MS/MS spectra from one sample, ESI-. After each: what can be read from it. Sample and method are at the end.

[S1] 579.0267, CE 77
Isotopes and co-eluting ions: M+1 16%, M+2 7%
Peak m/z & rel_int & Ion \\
78.9591 & 100 & O3P- \\
96.9695 & 9 & H2O4P- \\
111.0202 & 13 & C4H3N2O2- \\
158.9256 & 30 &  \\
254.9914 & 5 & C6H8O9P- \\
272.9579 & 5 &  \\
323.0283 & 7 & C9H12N2O9P- \\
384.9839 & 7 & C9H11N2O11P2- loss of C6H10O7 \\
402.9956 & 20 & C9H13N2O12P2- loss of C6H8O6 \\
Putatively Uridine 5'-diphosphoglucuronic acid (C15H22N2O18P2, [M-H]-): OC1C(O)C(COP(=O)(O)OP(=O)(O)OC2OC(C(=O)O)C(O)C(O)C2O)OC1n1ccc(O)nc1=O Stereochemistry is not determined. Belongs to Nucleosides, nucleotides, and analogues / Pyrimidine nucleotides. RT 14.9 min.

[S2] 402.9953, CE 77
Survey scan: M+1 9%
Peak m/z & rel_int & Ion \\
78.9590 & 100 & O3P- \\
111.0201 & 14 & C4H3N2O2- \\
158.9260 & 32 &  \\
365.1934 & 9 &  \\
Uridine 5'-diphosphate, O=c1ccn(C2OC(COP(=O)(O)OP(=O)(O)O)C(O)C2O)c(=O)[nH]1 or a close isomer (C9H14N2O12P2, [M-H]-). Class: Pyrimidine nucleotides. Estimated probability 0.97. RT 14.8 min.
Possible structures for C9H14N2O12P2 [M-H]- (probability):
  Uridine 5'-diphosphate, O=c1ccn(C2OC(COP(=O)(O)OP(=O)(O)O)C(O)C2O)c(=O)[nH]1 (0.44)
  other (0.56)

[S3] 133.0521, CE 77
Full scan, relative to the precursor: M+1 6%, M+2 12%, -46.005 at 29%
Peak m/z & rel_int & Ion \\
41.0146 & 21 &  \\
45.0538 & 11 &  \\
65.0146 & 100 & C3HN2- loss of C3H4N2 \\
80.8941 & 11 &  \\
91.0305 & 25 & C5H3N2- loss of CH2N2 \\
92.0259 & 19 & C4H2N3- loss of C2H3N \\
104.8656 & 12 &  \\
106.0412 & 60 & C5H4N3- loss of HCN \\
133.0527 & 49 & precursor \\
The ion is C6H5N4-. Estimated probability 1.00. RT 19.9 min.

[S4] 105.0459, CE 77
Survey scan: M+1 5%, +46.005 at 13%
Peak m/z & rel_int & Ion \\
40.0194 & 9 & C2H2N- loss of C4H3N \\
64.0196 & 25 & C4H2N- loss of C2H3N \\
75.9014 & 5 &  \\
78.0345 & 5 & C5H4N- loss of HCN \\
105.0460 & 100 & precursor \\
The ion is C6H5N2-. Estimated probability 0.98. RT 19.8 min.

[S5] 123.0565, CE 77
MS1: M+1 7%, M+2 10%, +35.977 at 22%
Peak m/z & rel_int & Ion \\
40.0193 & 31 & C2H2N- loss of C4H5NO \\
41.9986 & 34 & CNO- loss of C5H7N \\
58.0301 & 41 & C2H4NO- loss of C4H3N \\
64.0194 & 25 & C4H2N- loss of C2H5NO \\
81.0461 & 100 & C4H5N2- loss of C2H2O \\
82.0301 & 33 & C4H4NO- loss of C2H3N \\
123.0570 & 74 & precursor \\
The ion is C6H7N2O-. Estimated probability 1.00. RT 19.8 min.

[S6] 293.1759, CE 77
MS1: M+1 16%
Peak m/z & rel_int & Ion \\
65.9385 & 8 &  \\
71.0139 & 9 & C3H3O2- \\
117.8623 & 8 &  \\
130.1604 & 8 &  \\
220.1465 & 50 & C14H20O2-• \\
221.1547 & 100 & C14H21O2- loss of C3H4O2 \\
236.1052 & 68 & C13H16O4-• \\
274.8797 & 45 &  \\
[M-H]- of 6-Gingerol (C17H26O4); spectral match. CCCCCC(O)CC(=O)CCc1ccc(O)c(OC)c1. RT 17.5 min.

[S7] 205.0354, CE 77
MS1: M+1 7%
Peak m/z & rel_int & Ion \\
71.0506 & 33 & C4H7O- loss of C3H2O6 \\
78.9591 & 40 &  \\
87.0086 & 32 & C3H3O3- loss of C4H6O4 \\
99.0455 & 33 & C5H7O2- loss of C2H2O5 \\
101.0244 & 50 & C4H5O3- loss of C3H4O4 \\
125.0251 & 100 & C6H5O3- loss of CH4O4 \\
2-methylcitrate, C7H10O7, [M-H]-, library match (level 2). SMILES CC(C(=O)O)C(O)(CC(=O)O)C(=O)O. (Organic acids and derivatives / Carboxylic acids and derivatives). RT 14.6 min.

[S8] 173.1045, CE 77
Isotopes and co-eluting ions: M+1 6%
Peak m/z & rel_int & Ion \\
76.9702 & 6 &  \\
131.0828 & 100 & C5H11N2O2- loss of CH2N2 \\
154.9476 & 25 &  \\
156.0781 & 4 & C6H10N3O2- loss of NH3 \\
173.1044 & 7 & precursor \\
The ion is C6H13N4O2-. Class: Carboxylic acids and derivatives. Estimated probability 1.00. RT 14.3 min.

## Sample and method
Acquired on: Thermo Orbitrap Exploris 240
Run type: pooled QC
Sample metadata: material: Bacterial cells
Project: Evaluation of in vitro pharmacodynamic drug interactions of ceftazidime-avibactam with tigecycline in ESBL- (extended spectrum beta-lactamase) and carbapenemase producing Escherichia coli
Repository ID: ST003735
